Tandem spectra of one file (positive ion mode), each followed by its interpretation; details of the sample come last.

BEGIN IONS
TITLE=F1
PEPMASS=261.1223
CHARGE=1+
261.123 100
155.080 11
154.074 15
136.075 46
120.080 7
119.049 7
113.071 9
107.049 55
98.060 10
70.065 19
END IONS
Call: Neutral formula C14H16N2O3 ([M+H]+); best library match cyclo(tyrosyl-prolyl), SMILES O=C1C(Cc2ccc(O)cc2)N=C(O)C2CCCN12. Elutes at 1.5 min.
Peaks: m/z 261.123 precursor; m/z 155.080 C7H11N2O2+; m/z 154.074 C7H10N2O2+•; m/z 136.075 C8H10NO+ tyrosine immonium; m/z 119.049 C8H7O+; m/z 113.071 C5H9N2O+; m/z 107.049 C7H7O+ hydroxybenzyl; m/z 98.060 C5H8NO+; m/z 70.065 C4H8N+ pyrrolinium (proline/pyrrolidine immonium)

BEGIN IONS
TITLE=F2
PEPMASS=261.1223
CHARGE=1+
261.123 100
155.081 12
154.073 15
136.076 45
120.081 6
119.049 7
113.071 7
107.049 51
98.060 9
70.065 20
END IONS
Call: [M+H]+ of cyclo(tyrosyl-prolyl) (C14H16N2O3); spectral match. O=C1C(Cc2ccc(O)cc2)N=C(O)C2CCCN12. Elutes at 1.5 min.
Peaks: m/z 261.123 precursor; m/z 155.081 C7H11N2O2+; m/z 154.073 C7H10N2O2+•; m/z 136.076 C8H10NO+ tyrosine immonium; m/z 119.049 C8H7O+; m/z 113.071 C5H9N2O+; m/z 107.049 C7H7O+ hydroxybenzyl; m/z 98.060 C5H8NO+; m/z 70.065 C4H8N+ pyrrolinium (proline/pyrrolidine immonium)

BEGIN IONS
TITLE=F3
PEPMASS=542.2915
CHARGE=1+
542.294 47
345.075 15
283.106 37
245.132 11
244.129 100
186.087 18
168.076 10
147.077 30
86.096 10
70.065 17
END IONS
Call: C23H40N7O8+; most likely C23H39N7O8 as [M+H]+. No structure assigned. (p = 0.98). Elutes at 1.6 min.
Chance of each structure for C23H39N7O8 [M+H]+: CC(C)CC(NC(=O)CNC(=O)C(N)CCC(N)=O)C(=O)N1CCCC1C(=O)NC(CCC(N)=O)C(=O)O (in silico) 10%; CCC(C)C(NC(=O)CNC(=O)C(N)CCC(N)=O)C(=O)N1CCCC1C(=O)NC(CCC(N)=O)C(=O)O (in silico) 3%; something else 87%
Peaks: m/z 542.294 precursor; m/z 283.106 C14H13N5O2+•; m/z 186.087 C7H12N3O3+; m/z 168.076 C7H10N3O2+; m/z 147.077 C5H11N2O3+; m/z 86.096 C5H12N+; m/z 70.065 C4H8N+

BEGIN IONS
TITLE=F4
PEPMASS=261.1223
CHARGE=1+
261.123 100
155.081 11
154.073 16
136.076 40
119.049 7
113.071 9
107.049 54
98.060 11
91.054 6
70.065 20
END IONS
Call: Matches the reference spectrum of cyclo(tyrosyl-prolyl). Formula C14H16N2O3, ion [M+H]+, structure O=C1C(Cc2ccc(O)cc2)N=C(O)C2CCCN12. Elutes at 1.6 min.
Peaks: m/z 261.123 precursor; m/z 155.081 C7H11N2O2+; m/z 154.073 C7H10N2O2+•; m/z 136.076 C8H10NO+ tyrosine immonium; m/z 119.049 C8H7O+; m/z 113.071 C5H9N2O+; m/z 107.049 C7H7O+ hydroxybenzyl; m/z 98.060 C5H8NO+; m/z 91.054 C7H7+ benzyl/tropylium; m/z 70.065 C4H8N+ pyrrolinium (proline/pyrrolidine immonium)

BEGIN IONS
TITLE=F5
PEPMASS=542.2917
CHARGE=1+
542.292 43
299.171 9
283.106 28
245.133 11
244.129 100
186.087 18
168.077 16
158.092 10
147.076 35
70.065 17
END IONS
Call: C23H40N7O8+; most likely C23H39N7O8 as [M+H]+. No structure assigned. (p = 0.99). Elutes at 1.6 min.
Chance of each structure for C23H39N7O8 [M+H]+: CC(C)CC(NC(=O)CNC(=O)C(N)CCC(N)=O)C(=O)N1CCCC1C(=O)NC(CCC(N)=O)C(=O)O (in silico) 10%; CCC(C)C(NC(=O)CNC(=O)C(N)CCC(N)=O)C(=O)N1CCCC1C(=O)NC(CCC(N)=O)C(=O)O (in silico) 3%; something else 87%
Peaks: m/z 542.292 precursor; m/z 299.171 C13H23N4O4+; m/z 186.087 C7H12N3O3+; m/z 168.077 C9H12O3+•; m/z 158.092 C6H12N3O2+; m/z 147.076 C5H11N2O3+; m/z 70.065 C4H8N+

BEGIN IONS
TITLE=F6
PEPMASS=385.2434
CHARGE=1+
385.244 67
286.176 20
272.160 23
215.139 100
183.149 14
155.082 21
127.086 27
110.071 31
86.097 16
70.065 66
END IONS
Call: C18H33N4O5+; most likely C18H32N4O5 as [M+H]+. No structure assigned. Class: Polypeptides. (p = 0.98). Elutes at 1.7 min.
Peaks: m/z 385.244 precursor; m/z 286.176 C13H24N3O4+; m/z 272.160 C12H22N3O4+; m/z 215.139 C10H19N2O3+; m/z 127.086 C6H11N2O+; m/z 110.071 C5H8N3+; m/z 86.097 C5H12N+; m/z 70.065 C4H8N+

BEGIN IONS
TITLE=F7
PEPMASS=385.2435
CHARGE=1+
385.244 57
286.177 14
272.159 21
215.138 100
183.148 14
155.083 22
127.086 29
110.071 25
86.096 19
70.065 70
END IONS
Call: C18H33N4O5+; most likely C18H32N4O5 as [M+H]+. No structure assigned. (p = 0.98). Elutes at 1.7 min.
Peaks: m/z 385.244 precursor; m/z 272.159 C12H22N3O4+; m/z 215.138 C10H19N2O3+; m/z 127.086 C6H11N2O+; m/z 110.071 C5H8N3+; m/z 86.096 C5H12N+; m/z 70.065 C4H8N+

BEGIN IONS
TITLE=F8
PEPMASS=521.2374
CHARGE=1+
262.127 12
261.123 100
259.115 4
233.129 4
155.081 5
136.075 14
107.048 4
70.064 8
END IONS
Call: Ion formula C28H33N4O6+; adduct and structure open. (p = 1.00). Elutes at 1.7 min.
Peaks: m/z 261.123 C14H17N2O3+; m/z 155.081 C7H11N2O2+; m/z 136.075 C8H10NO+; m/z 107.048 C7H7O+; m/z 70.064 C4H8N+

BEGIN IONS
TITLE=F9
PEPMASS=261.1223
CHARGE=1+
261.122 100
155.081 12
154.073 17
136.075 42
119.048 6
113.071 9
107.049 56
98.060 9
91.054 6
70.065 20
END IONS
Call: C14H16N2O3, seen as [M+H]+. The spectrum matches cyclo(tyrosyl-prolyl), O=C1C(Cc2ccc(O)cc2)N=C(O)C2CCCN12 (MSI level 2). Regioisomers cannot be ruled out by MS2. Elutes at 1.8 min.
Peaks: m/z 261.122 precursor; m/z 155.081 C7H11N2O2+; m/z 154.073 C7H10N2O2+•; m/z 136.075 C8H10NO+ tyrosine immonium; m/z 119.048 C8H7O+; m/z 113.071 C5H9N2O+; m/z 107.049 C7H7O+ hydroxybenzyl; m/z 98.060 C5H8NO+; m/z 91.054 C7H7+ benzyl/tropylium; m/z 70.065 C4H8N+ pyrrolinium (proline/pyrrolidine immonium)

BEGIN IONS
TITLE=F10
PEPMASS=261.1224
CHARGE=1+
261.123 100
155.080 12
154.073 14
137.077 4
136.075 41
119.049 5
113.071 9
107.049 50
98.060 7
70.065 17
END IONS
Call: cyclo(tyrosyl-prolyl), C14H16N2O3, [M+H]+, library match (level 2). SMILES O=C1C(Cc2ccc(O)cc2)N=C(O)C2CCCN12. Elutes at 1.8 min.
Peaks: m/z 261.123 precursor; m/z 155.080 C7H11N2O2+; m/z 154.073 C7H10N2O2+•; m/z 136.075 C8H10NO+ tyrosine immonium; m/z 119.049 C8H7O+; m/z 113.071 C5H9N2O+; m/z 107.049 C7H7O+ hydroxybenzyl; m/z 98.060 C5H8NO+; m/z 70.065 C4H8N+ pyrrolinium (proline/pyrrolidine immonium)

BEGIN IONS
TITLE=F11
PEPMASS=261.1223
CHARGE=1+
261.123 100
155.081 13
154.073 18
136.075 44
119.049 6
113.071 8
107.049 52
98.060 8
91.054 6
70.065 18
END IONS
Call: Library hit: cyclo(tyrosyl-prolyl); C14H16N2O3; [M+H]+; O=C1C(Cc2ccc(O)cc2)N=C(O)C2CCCN12. Regioisomers cannot be ruled out by MS2. Elutes at 1.8 min.
Peaks: m/z 261.123 precursor; m/z 155.081 C7H11N2O2+; m/z 154.073 C7H10N2O2+•; m/z 136.075 C8H10NO+ tyrosine immonium; m/z 119.049 C8H7O+; m/z 113.071 C5H9N2O+; m/z 107.049 C7H7O+ hydroxybenzyl; m/z 98.060 C5H8NO+; m/z 91.054 C7H7+ benzyl/tropylium; m/z 70.065 C4H8N+ pyrrolinium (proline/pyrrolidine immonium)

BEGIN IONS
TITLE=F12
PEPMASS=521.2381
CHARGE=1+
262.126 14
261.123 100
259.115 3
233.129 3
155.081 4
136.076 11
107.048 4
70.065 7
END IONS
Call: Ion formula C28H33N4O6+; adduct and structure open. (p = 1.00). Elutes at 1.8 min.
Peaks: m/z 261.123 C14H17N2O3+; m/z 136.076 C8H10NO+; m/z 70.065 C4H8N+

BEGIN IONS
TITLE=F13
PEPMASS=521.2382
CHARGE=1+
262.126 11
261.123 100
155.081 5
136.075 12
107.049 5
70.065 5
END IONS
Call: Ion formula C28H33N4O6+; adduct and structure open. Class: Carboxylic acids and derivatives. (p = 1.00). Elutes at 1.9 min.
Peaks: m/z 261.123 C14H17N2O3+; m/z 155.081 C7H11N2O2+; m/z 136.075 C8H10NO+; m/z 107.049 C7H7O+; m/z 70.065 C4H8N+

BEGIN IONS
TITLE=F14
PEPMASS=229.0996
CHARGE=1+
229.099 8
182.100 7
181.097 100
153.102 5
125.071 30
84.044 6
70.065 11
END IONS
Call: Ion formula C10H17N2O2S+; adduct and structure open. (p = 1.00). Elutes at 1.9 min.
Peaks: m/z 229.099 precursor; m/z 181.097 C9H13N2O2+; m/z 153.102 C8H13N2O+; m/z 125.071 C6H9N2O+; m/z 84.044 C4H6NO+; m/z 70.065 C4H8N+

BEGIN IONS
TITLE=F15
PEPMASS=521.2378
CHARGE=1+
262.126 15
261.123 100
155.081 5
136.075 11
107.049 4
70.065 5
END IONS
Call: Ion formula C28H33N4O6+; adduct and structure open. Class: Carboxylic acids and derivatives. (p = 1.00). Elutes at 1.9 min.
Peaks: m/z 261.123 C14H17N2O3+; m/z 155.081 C7H11N2O2+; m/z 136.075 C8H10NO+; m/z 107.049 C7H7O+; m/z 70.065 C4H8N+

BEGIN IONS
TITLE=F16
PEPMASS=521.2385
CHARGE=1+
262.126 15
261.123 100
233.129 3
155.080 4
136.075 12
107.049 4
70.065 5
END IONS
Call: Ion formula C28H33N4O6+; adduct and structure open. Class: Carboxylic acids and derivatives. (p = 1.00). Elutes at 1.9 min.
Peaks: m/z 261.123 C14H17N2O3+; m/z 155.080 C7H11N2O2+; m/z 136.075 C8H10NO+; m/z 107.049 C7H7O+; m/z 70.065 C4H8N+

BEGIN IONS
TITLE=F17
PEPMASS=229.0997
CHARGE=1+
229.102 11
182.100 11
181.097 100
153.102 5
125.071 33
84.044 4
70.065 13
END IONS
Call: Ion formula C10H17N2O2S+; adduct and structure open. (p = 1.00). Elutes at 1.9 min.
Peaks: m/z 229.102 precursor; m/z 181.097 C9H13N2O2+; m/z 153.102 C8H13N2O+; m/z 125.071 C6H9N2O+; m/z 84.044 C4H6NO+; m/z 70.065 C4H8N+

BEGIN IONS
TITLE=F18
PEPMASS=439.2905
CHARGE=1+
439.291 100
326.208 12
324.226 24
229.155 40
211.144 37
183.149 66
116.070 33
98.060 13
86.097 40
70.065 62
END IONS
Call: C22H39N4O5+; most likely C22H38N4O5 as [M+H]+. No structure assigned. Class: Polypeptides. (p = 0.99). Elutes at 2.0 min.
Peaks: m/z 439.291 precursor; m/z 324.226 C17H30N3O3+; m/z 116.070 C5H10NO2+; m/z 98.060 C5H8NO+; m/z 86.097 C5H12N+; m/z 70.065 C4H8N+

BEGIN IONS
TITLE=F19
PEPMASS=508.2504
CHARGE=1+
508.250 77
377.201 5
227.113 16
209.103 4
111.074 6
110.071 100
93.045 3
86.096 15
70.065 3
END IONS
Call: C22H34N7O7+; most likely C22H33N7O7 as [M+H]+. No structure assigned. (p = 0.96). Elutes at 2.0 min.
Chance of each structure for C22H33N7O7 [M+H]+: CCC(C)C(NC(=O)CNC(=O)C1CCC(=O)N1)C(=O)NC(Cc1cnc[nH]1)C(=O)NC(C)C(=O)O (in silico) 21%; something else 79%
Peaks: m/z 508.250 precursor; m/z 227.113 C9H15N4O3+; m/z 209.103 C9H13N4O2+; m/z 110.071 C5H8N3+; m/z 86.096 C5H12N+

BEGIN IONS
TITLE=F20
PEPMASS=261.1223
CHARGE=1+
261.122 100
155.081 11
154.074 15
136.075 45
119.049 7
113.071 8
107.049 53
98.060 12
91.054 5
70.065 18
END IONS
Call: [M+H]+ of cyclo(tyrosyl-prolyl) (C14H16N2O3); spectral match. O=C1C(Cc2ccc(O)cc2)N=C(O)C2CCCN12 Isomers are not excluded. Elutes at 2.0 min.
Peaks: m/z 261.122 precursor; m/z 155.081 C7H11N2O2+; m/z 154.074 C7H10N2O2+•; m/z 136.075 C8H10NO+ tyrosine immonium; m/z 119.049 C8H7O+; m/z 113.071 C5H9N2O+; m/z 107.049 C7H7O+ hydroxybenzyl; m/z 98.060 C5H8NO+; m/z 91.054 C7H7+ benzyl/tropylium; m/z 70.065 C4H8N+ pyrrolinium (proline/pyrrolidine immonium)

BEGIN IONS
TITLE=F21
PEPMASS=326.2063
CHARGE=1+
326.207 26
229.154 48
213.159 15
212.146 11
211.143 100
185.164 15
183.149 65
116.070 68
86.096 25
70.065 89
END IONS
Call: Ion formula C16H28N3O4+; adduct and structure open. (p = 1.00). Elutes at 2.0 min.
Peaks: m/z 326.207 precursor; m/z 213.159 C11H21N2O2+; m/z 185.164 C10H21N2O+; m/z 116.070 C5H10NO2+; m/z 86.096 C5H12N+; m/z 70.065 C4H8N+

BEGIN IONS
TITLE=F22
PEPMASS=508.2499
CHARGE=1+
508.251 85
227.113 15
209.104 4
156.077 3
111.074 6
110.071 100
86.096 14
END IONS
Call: Ion formula C22H34N7O7+; adduct and structure open. (p = 0.96). Elutes at 2.0 min.
Peaks: m/z 508.251 precursor; m/z 227.113 C9H15N4O3+; m/z 110.071 C5H8N3+; m/z 86.096 C5H12N+

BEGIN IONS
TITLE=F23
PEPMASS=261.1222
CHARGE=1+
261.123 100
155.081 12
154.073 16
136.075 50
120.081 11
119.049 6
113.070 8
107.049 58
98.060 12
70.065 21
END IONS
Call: [M+H]+, C14H16N2O3, O=C1C(Cc2ccc(O)cc2)N=C(O)C2CCCN12, cyclo(tyrosyl-prolyl) [level 2] Regioisomers cannot be ruled out by MS2. Elutes at 2.0 min.
Peaks: m/z 261.123 precursor; m/z 155.081 C7H11N2O2+; m/z 154.073 C7H10N2O2+•; m/z 136.075 C8H10NO+ tyrosine immonium; m/z 119.049 C8H7O+; m/z 113.070 C5H9N2O+; m/z 107.049 C7H7O+ hydroxybenzyl; m/z 98.060 C5H8NO+; m/z 70.065 C4H8N+ pyrrolinium (proline/pyrrolidine immonium)

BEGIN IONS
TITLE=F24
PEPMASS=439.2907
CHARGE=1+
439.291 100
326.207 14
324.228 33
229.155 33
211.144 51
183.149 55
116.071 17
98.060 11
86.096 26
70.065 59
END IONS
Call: C22H39N4O5+; most likely C22H38N4O5 as [M+H]+. No structure assigned. (p = 0.97). Elutes at 2.1 min.
Chance of each structure for C22H38N4O5 [M+H]+: CC(C)CC(N)C(=O)N1CCCC1C(=O)N1CCCC1C(=O)NC(CC(C)C)C(=O)O 4%; CCC(C)C(NC(=O)C1CCCN1C(=O)C1CCCN1C(=O)C(N)CC(C)C)C(=O)O (in silico) 4%; CCC(C)C(N)C(=O)N1CCCC1C(=O)N1CCCC1C(=O)NC(C(=O)O)C(C)CC (in silico) 3%; CCC(C)C(N)C(=O)N1CCCC1C(=O)N1CCCC1C(=O)NC(CC(C)C)C(=O)O (in silico) 3%; something else 86%
Peaks: m/z 439.291 precursor; m/z 326.207 C16H28N3O4+; m/z 324.228 C17H30N3O3+; m/z 116.071 C5H10NO2+; m/z 98.060 C5H8NO+; m/z 86.096 C5H12N+; m/z 70.065 C4H8N+

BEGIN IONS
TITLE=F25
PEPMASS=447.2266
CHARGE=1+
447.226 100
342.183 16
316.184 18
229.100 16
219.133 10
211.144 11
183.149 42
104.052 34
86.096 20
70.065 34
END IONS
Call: C19H35N4O6S+; most likely C19H34N4O6S as [M+H]+. No structure assigned. (p = 1.00). Elutes at 2.1 min.
Chance of each structure for C19H34N4O6S [M+H]+: CCC(C)C(NC(=O)C1CCCN1C(=O)C(N)CCSC)C(=O)NC(CO)C(=O)O (in silico) 8%; CSCCC(N)C(=O)N1CCCC1C(=O)NC(CC(C)C)C(=O)NC(CO)C(=O)O (in silico) 6%; something else 86%
Peaks: m/z 447.226 precursor; m/z 342.183 C16H28N3O3S+; m/z 219.133 C9H19N2O4+; m/z 104.052 C4H10NS+; m/z 86.096 C5H12N+; m/z 70.065 C4H8N+

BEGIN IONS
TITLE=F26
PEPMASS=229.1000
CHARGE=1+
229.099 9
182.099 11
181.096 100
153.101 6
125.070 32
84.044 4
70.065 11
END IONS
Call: Ion formula C10H17N2O2S+; adduct and structure open. (p = 1.00). Elutes at 2.1 min.
Peaks: m/z 229.099 precursor; m/z 181.096 C9H13N2O2+; m/z 153.101 C8H13N2O+; m/z 125.070 C6H9N2O+; m/z 70.065 C4H8N+

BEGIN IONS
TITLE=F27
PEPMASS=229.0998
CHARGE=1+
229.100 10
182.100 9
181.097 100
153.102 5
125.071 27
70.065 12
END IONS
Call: Ion formula C10H17N2O2S+; adduct and structure open. (p = 1.00). Elutes at 2.1 min.
Peaks: m/z 229.100 precursor; m/z 181.097 C9H13N2O2+; m/z 153.102 C8H13N2O+; m/z 125.071 C6H9N2O+; m/z 70.065 C4H8N+

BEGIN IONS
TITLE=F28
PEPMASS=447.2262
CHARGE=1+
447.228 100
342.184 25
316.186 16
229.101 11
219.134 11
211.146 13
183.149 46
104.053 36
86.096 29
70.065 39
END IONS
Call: C19H35N4O6S+; most likely C19H34N4O6S as [M+H]+. No structure assigned. (p = 1.00). Elutes at 2.2 min.
Chance of each structure for C19H34N4O6S [M+H]+: CCC(C)C(NC(=O)C1CCCN1C(=O)C(N)CCSC)C(=O)NC(CO)C(=O)O (in silico) 8%; CSCCC(N)C(=O)N1CCCC1C(=O)NC(CC(C)C)C(=O)NC(CO)C(=O)O (in silico) 6%; something else 86%
Peaks: m/z 447.228 precursor; m/z 342.184 C16H28N3O3S+; m/z 316.186 C14H26N3O5+; m/z 219.134 C9H19N2O4+; m/z 104.053 C4H10NS+; m/z 86.096 C5H12N+; m/z 70.065 C4H8N+

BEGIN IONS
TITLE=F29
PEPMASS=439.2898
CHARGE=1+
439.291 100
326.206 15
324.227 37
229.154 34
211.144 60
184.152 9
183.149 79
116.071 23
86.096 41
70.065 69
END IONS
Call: C22H39N4O5+; most likely C22H38N4O5 as [M+H]+. No structure assigned. Class: Polypeptides. (p = 0.97). Elutes at 2.2 min.
Chance of each structure for C22H38N4O5 [M+H]+: CC(C)CC(N)C(=O)N1CCCC1C(=O)NC(CC(C)C)C(=O)N1CCCC1C(=O)O (in silico) 7%; CCC(C)C(N)C(=O)N1CCCC1C(=O)NC(CC(C)C)C(=O)N1CCCC1C(=O)O (in silico) 4%; CCC(C)C(NC(=O)C1CCCN1C(=O)C(N)CC(C)C)C(=O)N1CCCC1C(=O)O (in silico) 3%; something else 86%
Peaks: m/z 439.291 precursor; m/z 326.206 C16H28N3O4+; m/z 324.227 C17H30N3O3+; m/z 116.071 C5H10NO2+; m/z 86.096 C5H12N+; m/z 70.065 C4H8N+

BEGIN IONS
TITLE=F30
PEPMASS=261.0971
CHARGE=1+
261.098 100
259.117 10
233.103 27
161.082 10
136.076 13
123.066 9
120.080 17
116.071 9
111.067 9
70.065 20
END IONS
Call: Ion formula C12H13N4O3+; adduct and structure open. (p = 0.93). Elutes at 2.2 min.
Peaks: m/z 261.098 precursor; m/z 233.103 C11H13N4O2+; m/z 161.082 C8H9N4+; m/z 136.076 C8H10NO+; m/z 123.066 C5H7N4+; m/z 111.067 C4H7N4+; m/z 70.065 C4H8N+

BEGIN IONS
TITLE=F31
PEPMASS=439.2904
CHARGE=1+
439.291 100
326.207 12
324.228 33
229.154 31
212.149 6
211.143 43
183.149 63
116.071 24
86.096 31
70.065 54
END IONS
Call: C22H39N4O5+; most likely C22H38N4O5 as [M+H]+. No structure assigned. (p = 0.97). Elutes at 2.2 min.
Chance of each structure for C22H38N4O5 [M+H]+: CC(C)CC(N)C(=O)N1CCCC1C(=O)NC(CC(C)C)C(=O)N1CCCC1C(=O)O (in silico) 7%; CCC(C)C(N)C(=O)N1CCCC1C(=O)NC(CC(C)C)C(=O)N1CCCC1C(=O)O (in silico) 4%; CCC(C)C(NC(=O)C1CCCN1C(=O)C(N)CC(C)C)C(=O)N1CCCC1C(=O)O (in silico) 3%; something else 86%
Peaks: m/z 439.291 precursor; m/z 326.207 C16H28N3O4+; m/z 324.228 C17H30N3O3+; m/z 116.071 C5H10NO2+; m/z 86.096 C5H12N+; m/z 70.065 C4H8N+

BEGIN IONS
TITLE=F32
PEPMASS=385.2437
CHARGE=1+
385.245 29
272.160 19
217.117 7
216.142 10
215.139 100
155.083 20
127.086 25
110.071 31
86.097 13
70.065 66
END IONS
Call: C18H33N4O5+; most likely C18H32N4O5 as [M+H]+. No structure assigned. (p = 0.98). Elutes at 2.3 min.
Chance of each structure for C18H32N4O5 [M+H]+: CC(C)CC(N)C(=O)NCC(=O)N1CCCC1C(=O)NC(C(=O)O)C(C)C (in silico) 11%; CCC(C)C(N)C(=O)NCC(=O)N1CCCC1C(=O)NC(C(=O)O)C(C)C (in silico) 9%; something else 80%
Peaks: m/z 385.245 precursor; m/z 272.160 C12H22N3O4+; m/z 217.117 C9H17N2O4+; m/z 215.139 C10H19N2O3+; m/z 127.086 C6H11N2O+; m/z 110.071 C5H8N3+; m/z 86.097 C5H12N+; m/z 70.065 C4H8N+

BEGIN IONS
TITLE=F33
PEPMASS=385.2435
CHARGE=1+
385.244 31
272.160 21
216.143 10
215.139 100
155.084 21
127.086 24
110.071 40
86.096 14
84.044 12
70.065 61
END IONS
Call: C18H33N4O5+; most likely C18H32N4O5 as [M+H]+. No structure assigned. (p = 0.96). Elutes at 2.4 min.
Peaks: m/z 385.244 precursor; m/z 272.160 C12H22N3O4+; m/z 215.139 C10H19N2O3+; m/z 127.086 C6H11N2O+; m/z 110.071 C5H8N3+; m/z 86.096 C5H12N+; m/z 84.044 C4H6NO+; m/z 70.065 C4H8N+

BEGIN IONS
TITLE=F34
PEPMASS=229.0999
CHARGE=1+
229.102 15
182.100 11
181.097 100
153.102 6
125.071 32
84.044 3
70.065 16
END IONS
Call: Ion formula C10H17N2O2S+; adduct and structure open. (p = 1.00). Elutes at 2.4 min.
Peaks: m/z 229.102 precursor; m/z 181.097 C9H13N2O2+; m/z 153.102 C8H13N2O+; m/z 125.071 C6H9N2O+; m/z 70.065 C4H8N+

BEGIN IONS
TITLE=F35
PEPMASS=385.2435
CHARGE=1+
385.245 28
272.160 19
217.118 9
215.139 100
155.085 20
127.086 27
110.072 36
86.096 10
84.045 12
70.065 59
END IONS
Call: C18H33N4O5+; most likely C18H32N4O5 as [M+H]+. No structure assigned. (p = 0.96). Elutes at 2.4 min.
Peaks: m/z 385.245 precursor; m/z 272.160 C12H22N3O4+; m/z 217.118 C9H17N2O4+; m/z 215.139 C10H19N2O3+; m/z 155.085 C12H11+; m/z 127.086 C6H11N2O+; m/z 110.072 C5H8N3+; m/z 86.096 C5H12N+; m/z 84.045 C4H6NO+; m/z 70.065 C4H8N+

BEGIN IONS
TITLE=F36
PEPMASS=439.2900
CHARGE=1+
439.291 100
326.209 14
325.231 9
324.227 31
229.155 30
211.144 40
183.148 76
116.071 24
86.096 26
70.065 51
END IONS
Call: C22H39N4O5+; most likely C22H38N4O5 as [M+H]+. No structure assigned. (p = 0.97). Elutes at 2.4 min.
Chance of each structure for C22H38N4O5 [M+H]+: CC(C)CC(N)C(=O)N1CCCC1C(=O)NC(CC(C)C)C(=O)N1CCCC1C(=O)O (in silico) 7%; CCC(C)C(N)C(=O)N1CCCC1C(=O)NC(CC(C)C)C(=O)N1CCCC1C(=O)O (in silico) 4%; CCC(C)C(NC(=O)C1CCCN1C(=O)C(N)CC(C)C)C(=O)N1CCCC1C(=O)O (in silico) 3%; something else 86%
Peaks: m/z 439.291 precursor; m/z 324.227 C17H30N3O3+; m/z 116.071 C5H10NO2+; m/z 86.096 C5H12N+; m/z 70.065 C4H8N+

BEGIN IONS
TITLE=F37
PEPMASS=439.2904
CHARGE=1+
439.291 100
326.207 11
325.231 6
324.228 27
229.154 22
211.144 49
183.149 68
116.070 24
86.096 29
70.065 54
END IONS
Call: C22H39N4O5+; most likely C22H38N4O5 as [M+H]+. No structure assigned. Class: Polypeptides. (p = 0.97). Elutes at 2.5 min.
Chance of each structure for C22H38N4O5 [M+H]+: CC(C)CC(N)C(=O)N1CCCC1C(=O)NC(CC(C)C)C(=O)N1CCCC1C(=O)O (in silico) 7%; CCC(C)C(N)C(=O)N1CCCC1C(=O)NC(CC(C)C)C(=O)N1CCCC1C(=O)O (in silico) 4%; CCC(C)C(NC(=O)C1CCCN1C(=O)C(N)CC(C)C)C(=O)N1CCCC1C(=O)O (in silico) 3%; something else 86%
Peaks: m/z 439.291 precursor; m/z 326.207 C16H28N3O4+; m/z 324.228 C17H30N3O3+; m/z 116.070 C5H10NO2+; m/z 86.096 C5H12N+; m/z 70.065 C4H8N+

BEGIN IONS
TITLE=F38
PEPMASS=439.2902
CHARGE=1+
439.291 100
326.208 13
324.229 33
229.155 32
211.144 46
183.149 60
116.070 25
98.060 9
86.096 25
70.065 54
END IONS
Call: C22H39N4O5+; most likely C22H38N4O5 as [M+H]+. No structure assigned. (p = 0.97). Elutes at 2.5 min.
Chance of each structure for C22H38N4O5 [M+H]+: CC(C)CC(N)C(=O)N1CCCC1C(=O)NC(CC(C)C)C(=O)N1CCCC1C(=O)O (in silico) 7%; CCC(C)C(N)C(=O)N1CCCC1C(=O)NC(CC(C)C)C(=O)N1CCCC1C(=O)O (in silico) 4%; CCC(C)C(NC(=O)C1CCCN1C(=O)C(N)CC(C)C)C(=O)N1CCCC1C(=O)O (in silico) 3%; something else 86%
Peaks: m/z 439.291 precursor; m/z 116.070 C5H10NO2+; m/z 98.060 C5H8NO+; m/z 86.096 C5H12N+; m/z 70.065 C4H8N+

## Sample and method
Organism: Burkholderia
Mass spectrometer: impact
Extract: solid-phase extraction
Strain: Burkholderia multivorans CF-2
Medium: LB
Time: 48 h
Title: Burkholderia trimethoprim LB
Repository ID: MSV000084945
